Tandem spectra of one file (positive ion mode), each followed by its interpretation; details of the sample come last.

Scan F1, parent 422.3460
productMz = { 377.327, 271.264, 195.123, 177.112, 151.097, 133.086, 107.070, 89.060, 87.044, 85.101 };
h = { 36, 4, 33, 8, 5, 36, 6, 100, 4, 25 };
Likely formula C22H44O6 ([M+NH4]+, ion C22H48NO6+). Class: Carboxylic acids and derivatives. Estimated probability 0.93. Retention time: 7.5 min.
Peaks: 85.101: C6H13+ | 87.044: C4H7O2+ | 107.070: C4H11O3+ | 151.097: C6H15O4+ | 195.123: C8H19O5+ | 271.264: C17H35O2+ loss of C5H13NO4 | 377.327: C21H45O5+ loss of CH3NO
Ranked candidates for C22H44O6 [M+NH4]+: CCCCCCCCCCCCCOCCOCCOCCOCCOC=O (in silico) (0.12) | something else (0.88)

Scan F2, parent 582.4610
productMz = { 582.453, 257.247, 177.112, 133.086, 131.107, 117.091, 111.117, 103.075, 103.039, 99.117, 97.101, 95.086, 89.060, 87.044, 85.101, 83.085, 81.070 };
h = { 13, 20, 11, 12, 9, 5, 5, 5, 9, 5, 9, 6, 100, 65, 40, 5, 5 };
Likely formula C30H60O9 ([M+NH4]+, ion C30H64NO9+). Estimated probability 0.93. Retention time: 7.8 min.
Peaks: 81.070: C6H9+ | 83.085: C6H11+ | 85.101: C6H13+ | 87.044: C4H7O2+ | 89.060: C4H9O2+ | 95.086: C7H11+ | 97.101: C7H13+ | 99.117: C7H15+ | 103.039: C4H7O3+ | 103.075: C5H11O2+ | 111.117: C8H15+ | 117.091: C6H13O2+ | 131.107: C7H15O2+ | 133.086: C6H13O3+ | 177.112: C8H17O4+ | 257.247: C16H33O2+ | 582.453: C30H64NO9+ precursor
Ranked candidates: C=COCCOCCOCCOCCOCCOCCOCCOCCOCCCCCCCCCCCC as [M+NH4]+ (0.11) | CCCCCCCCCCCCOCCOCCOCCOCCOCCOCCOCCOCCOCCN as [M+H]+ (0.08) | CCCCCCCCCCCCOCCOCCOCCOCCOCCOCCOCC1COC(C)(C)O1 as [M+NH4]+ (in silico) (0.03) | something else (0.78)

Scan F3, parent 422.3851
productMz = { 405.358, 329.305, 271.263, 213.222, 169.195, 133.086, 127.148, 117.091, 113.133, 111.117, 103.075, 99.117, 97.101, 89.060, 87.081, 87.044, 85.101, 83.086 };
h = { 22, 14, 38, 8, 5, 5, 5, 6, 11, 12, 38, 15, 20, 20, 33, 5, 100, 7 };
Likely formula C23H48O5 ([M+NH4]+, ion C23H52NO5+). Class: Organooxygen compounds. Estimated probability 0.95. Retention time: 7.6 min.
Peaks: 83.086: C6H11+ | 85.101: C6H13+ | 87.044: C4H7O2+ | 87.081: C5H11O+ | 97.101: C7H13+ | 99.117: C7H15+ | 103.075: C5H11O2+ | 111.117: C8H15+ | 113.133: C8H17+ | 117.091: C6H13O2+ | 127.148: C9H19+ | 169.195: C12H25+ | 213.222: C14H29O+ | 329.305: C20H41O3+ loss of C3H11NO2 | 405.358: C23H49O5+ loss of NH3
Ranked candidates for C23H48O5 [M+NH4]+: CCCCCCCCCCCCOCCOCC(C)OCC(C)OCC(C)O (in silico) (0.17) | something else (0.83)

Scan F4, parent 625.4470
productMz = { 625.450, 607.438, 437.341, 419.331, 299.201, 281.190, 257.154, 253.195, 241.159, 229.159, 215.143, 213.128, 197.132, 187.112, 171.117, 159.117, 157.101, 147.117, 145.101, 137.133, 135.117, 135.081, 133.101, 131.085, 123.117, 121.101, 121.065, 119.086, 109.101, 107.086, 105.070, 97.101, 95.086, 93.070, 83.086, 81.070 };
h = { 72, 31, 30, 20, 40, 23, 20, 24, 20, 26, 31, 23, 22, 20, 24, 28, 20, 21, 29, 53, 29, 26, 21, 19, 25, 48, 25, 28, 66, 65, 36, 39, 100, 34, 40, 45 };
Best ion formula, uncertain: C39H61O6+. Estimated probability 0.77. Retention time: 7.6 min.
Peaks: 81.070: C6H9+ | 83.086: C6H11+ | 93.070: C7H9+ | 95.086: C7H11+ | 97.101: C7H13+ | 105.070: C8H9+ | 107.086: C8H11+ | 109.101: C8H13+ | 119.086: C9H11+ | 121.065: C8H9O+ | 123.117: C9H15+ | 131.085: C10H11+ | 133.101: C10H13+ | 135.117: C10H15+ | 137.133: C10H17+ | 145.101: C11H13+ | 147.117: C11H15+ | 157.101: C12H13+ | 159.117: C12H15+ | 171.117: C13H15+ | 187.112: C13H15O+ | 197.132: C15H17+ | 213.128: C15H17O+ | 215.143: C15H19O+ | 229.159: C16H21O+ | 241.159: C17H21O+ | 253.195: C19H25+ | 257.154: C17H21O2+ | 281.190: C20H25O+ | 299.201: C20H27O2+ | 419.331: C30H43O+ | 437.341: C30H45O2+ loss of C9H16O4 | 607.438: C39H59O5+ loss of H2O | 625.450: C39H61O6+ precursor

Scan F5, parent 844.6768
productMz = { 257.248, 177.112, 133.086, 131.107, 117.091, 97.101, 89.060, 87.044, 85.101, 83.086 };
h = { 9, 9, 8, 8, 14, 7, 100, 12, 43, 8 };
Likely formula C44H90O13 ([M+NH4]+, ion C44H94NO13+). Class: Organooxygen compounds. Estimated probability 0.95. Retention time: 8.3 min.
Peaks: 83.086: C6H11+ | 85.101: C6H13+ | 87.044: C4H7O2+ | 97.101: C7H13+ | 117.091: C6H13O2+ | 131.107: C7H15O2+ | 257.248: C16H33O2+
Ranked candidates for C44H90O13 [M+NH4]+: CCCCCCCCCCCCCCOCC(C)OCC(C)OCC(C)OCC(C)OCC(C)OCC(C)OCCOCCOCCOCCOCCOCCO (0.11) | something else (0.89)

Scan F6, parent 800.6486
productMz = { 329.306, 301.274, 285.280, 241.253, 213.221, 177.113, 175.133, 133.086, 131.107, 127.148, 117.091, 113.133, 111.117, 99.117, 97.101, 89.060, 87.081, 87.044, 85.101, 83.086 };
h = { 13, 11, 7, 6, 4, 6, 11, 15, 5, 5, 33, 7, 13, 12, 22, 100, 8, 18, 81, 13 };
Likely formula C42H86O12 ([M+NH4]+, ion C42H90NO12+). Estimated probability 0.94. Retention time: 8.4 min.
Peaks: 83.086: C6H11+ | 85.101: C6H13+ | 87.044: C4H7O2+ | 87.081: C5H11O+ | 97.101: C7H13+ | 99.117: C7H15+ | 111.117: C8H15+ | 113.133: C8H17+ | 117.091: C6H13O2+ | 127.148: C9H19+ | 131.107: C7H15O2+ | 175.133: C9H19O3+ | 213.221: C14H29O+ | 241.253: C16H33O+ | 285.280: C18H37O2+ | 301.274: C18H37O3+ | 329.306: C20H41O3+
Ranked candidates for C42H86O12 [M+NH4]+: CCCCCCCCCCCCCCOCC(C)OCC(C)OCC(C)OCC(C)OCC(C)OCC(C)OCCOCCOCCOCCOCCO (0.25) | something else (0.75)

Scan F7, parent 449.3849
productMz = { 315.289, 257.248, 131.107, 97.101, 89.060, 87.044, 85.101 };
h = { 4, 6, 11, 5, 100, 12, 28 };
Likely formula C25H52O6 ([M+H]+, ion C25H53O6+). Estimated probability 0.91. Retention time: 7.5 min.
Peaks: 85.101: C6H13+ | 87.044: C4H7O2+ | 97.101: C7H13+ | 131.107: C7H15O2+ | 257.248: C16H33O2+ loss of C9H20O4 | 315.289: C19H39O3+ loss of C6H14O3

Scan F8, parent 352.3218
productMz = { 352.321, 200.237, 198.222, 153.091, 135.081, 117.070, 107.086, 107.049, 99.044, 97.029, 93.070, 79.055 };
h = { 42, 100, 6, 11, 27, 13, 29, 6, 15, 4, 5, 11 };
Best ion formula, uncertain: C22H42NO2+. Estimated probability 0.79. Retention time: 7.7 min.
Peaks: 79.055: C6H7+ | 93.070: C7H9+ | 97.029: C5H5O2+ | 99.044: C5H7O2+ | 107.049: C7H7O+ | 107.086: C8H11+ | 117.070: C9H9+ | 153.091: C9H13O2+ loss of C13H29N | 198.222: C13H28N+ loss of C9H14O2 | 200.237: C13H30N+ loss of C9H12O2 | 352.321: C22H42NO2+ precursor

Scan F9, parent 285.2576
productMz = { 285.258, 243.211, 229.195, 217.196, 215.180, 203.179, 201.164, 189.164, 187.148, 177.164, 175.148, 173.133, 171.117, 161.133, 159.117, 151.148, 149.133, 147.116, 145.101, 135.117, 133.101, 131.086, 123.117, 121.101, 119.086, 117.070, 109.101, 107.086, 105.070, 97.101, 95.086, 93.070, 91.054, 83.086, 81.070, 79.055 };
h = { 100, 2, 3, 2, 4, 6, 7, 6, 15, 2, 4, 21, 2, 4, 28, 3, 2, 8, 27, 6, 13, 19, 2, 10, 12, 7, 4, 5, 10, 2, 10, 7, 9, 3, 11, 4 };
Composition C21H33+; not identified further. Estimated probability 1.00. Retention time: 7.4 min.
Peaks: 79.055: C6H7+ | 81.070: C6H9+ | 83.086: C6H11+ | 91.054: C7H7+ loss of C14H26 | 93.070: C7H9+ loss of C14H24 | 95.086: C7H11+ loss of C14H22 | 97.101: C7H13+ loss of C14H20 | 105.070: C8H9+ loss of C13H24 | 107.086: C8H11+ loss of C13H22 | 109.101: C8H13+ loss of C13H20 | 117.070: C9H9+ loss of C12H24 | 119.086: C9H11+ loss of C12H22 | 123.117: C9H15+ loss of C12H18 | 131.086: C10H11+ loss of C11H22 | 133.101: C10H13+ loss of C11H20 | 135.117: C10H15+ loss of C11H18 | 145.101: C11H13+ loss of C10H20 | 147.116: C11H15+ loss of C10H18 | 149.133: C11H17+ loss of C10H16 | 151.148: C11H19+ loss of C10H14 | 159.117: C12H15+ loss of C9H18 | 161.133: C12H17+ loss of C9H16 | 171.117: C13H15+ loss of C8H18 | 173.133: C13H17+ loss of C8H16 | 175.148: C13H19+ loss of C8H14 | 177.164: C13H21+ loss of C8H12 | 187.148: C14H19+ loss of C7H14 | 189.164: C14H21+ loss of C7H12 | 201.164: C15H21+ loss of C6H12 | 203.179: C15H23+ loss of C6H10 | 215.180: C16H23+ loss of C5H10 | 217.196: C16H25+ loss of C5H8 | 229.195: C17H25+ loss of C4H8 | 243.211: C18H27+ loss of C3H6 | 285.258: C21H33+ precursor

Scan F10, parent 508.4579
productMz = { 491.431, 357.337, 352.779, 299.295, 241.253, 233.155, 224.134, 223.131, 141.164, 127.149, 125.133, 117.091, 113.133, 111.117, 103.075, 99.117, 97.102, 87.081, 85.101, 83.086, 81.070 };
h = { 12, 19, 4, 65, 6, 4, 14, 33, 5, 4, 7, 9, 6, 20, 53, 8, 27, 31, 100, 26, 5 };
Likely formula C28H58O6 ([M+NH4]+, ion C28H62NO6+). Class: Organooxygen compounds. Estimated probability 0.93. Retention time: 8.4 min.
Peaks: 81.070: C6H9+ | 83.086: C6H11+ | 85.101: C6H13+ | 87.081: C5H11O+ | 97.102: C7H13+ | 99.117: C7H15+ | 103.075: C5H11O2+ | 111.117: C8H15+ | 113.133: C8H17+ | 117.091: C6H13O2+ | 125.133: C9H17+ | 127.149: C9H19+ | 141.164: C10H21+ | 241.253: C16H33O+ | 491.431: C28H59O6+ loss of NH3

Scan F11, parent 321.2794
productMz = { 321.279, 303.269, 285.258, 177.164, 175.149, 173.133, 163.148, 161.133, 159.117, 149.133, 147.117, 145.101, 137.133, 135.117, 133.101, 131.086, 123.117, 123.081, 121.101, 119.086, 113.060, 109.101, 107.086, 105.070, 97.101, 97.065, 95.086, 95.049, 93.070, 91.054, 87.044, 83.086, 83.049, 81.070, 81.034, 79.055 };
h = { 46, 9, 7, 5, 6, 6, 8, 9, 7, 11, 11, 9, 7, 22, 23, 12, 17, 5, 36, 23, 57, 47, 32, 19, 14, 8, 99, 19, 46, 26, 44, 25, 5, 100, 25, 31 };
Composition C21H37O2+; not identified further. Estimated probability 1.00. Retention time: 7.4 min.
Peaks: 79.055: C6H7+ | 81.034: C5H5O+ | 81.070: C6H9+ | 83.049: C5H7O+ | 83.086: C6H11+ | 87.044: C4H7O2+ | 91.054: C7H7+ | 93.070: C7H9+ | 95.049: C6H7O+ | 95.086: C7H11+ | 97.065: C6H9O+ | 97.101: C7H13+ | 105.070: C8H9+ | 107.086: C8H11+ | 109.101: C8H13+ | 113.060: C6H9O2+ | 119.086: C9H11+ | 123.117: C9H15+ loss of C12H22O2 | 131.086: C10H11+ loss of C11H26O2 | 133.101: C10H13+ loss of C11H24O2 | 135.117: C10H15+ loss of C11H22O2 | 137.133: C10H17+ loss of C11H20O2 | 145.101: C11H13+ loss of C10H24O2 | 147.117: C11H15+ loss of C10H22O2 | 149.133: C11H17+ loss of C10H20O2 | 159.117: C12H15+ loss of C9H22O2 | 161.133: C12H17+ loss of C9H20O2 | 163.148: C12H19+ loss of C9H18O2 | 173.133: C13H17+ loss of C8H20O2 | 175.149: C13H19+ loss of C8H18O2 | 177.164: C13H21+ loss of C8H16O2 | 285.258: C21H33+ loss of 2 H2O | 303.269: C21H35O+ loss of H2O | 321.279: C21H37O2+ precursor

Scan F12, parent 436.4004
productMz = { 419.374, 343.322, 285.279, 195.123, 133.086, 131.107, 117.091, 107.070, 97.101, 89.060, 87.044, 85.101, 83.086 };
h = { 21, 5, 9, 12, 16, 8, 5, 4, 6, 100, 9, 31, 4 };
Likely formula C24H50O5 ([M+NH4]+, ion C24H54NO5+). Class: Organooxygen compounds. Estimated probability 0.96. Retention time: 7.9 min.
Peaks: 83.086: C6H11+ | 85.101: C6H13+ | 87.044: C4H7O2+ | 97.101: C7H13+ | 107.070: C4H11O3+ | 117.091: C6H13O2+ | 131.107: C7H15O2+ | 195.123: C8H19O5+ | 343.322: C21H43O3+ loss of C3H11NO2 | 419.374: C24H51O5+ loss of NH3
Ranked candidates for C24H50O5 [M+NH4]+: 2-[2-[2-(2-hexadecoxyethoxy)ethoxy]ethoxy]ethanol, CCCCCCCCCCCCCCCCOCCOCCOCCOCCO (0.43) | CCCCCCCCCCCCOCC(C)OCC(C)OCC(C)OCC(C)O (0.08) | CCCCCCCCCCCCCCCOCC(C)OCCOCCOCCO (in silico) (0.03) | something else (0.46)

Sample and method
Study organism: Homo sapiens
Instrument: Q Exactive
Setting: house
Extract: ethanol
Material: surface swab
Study: Homechem LCMS data
MassIVE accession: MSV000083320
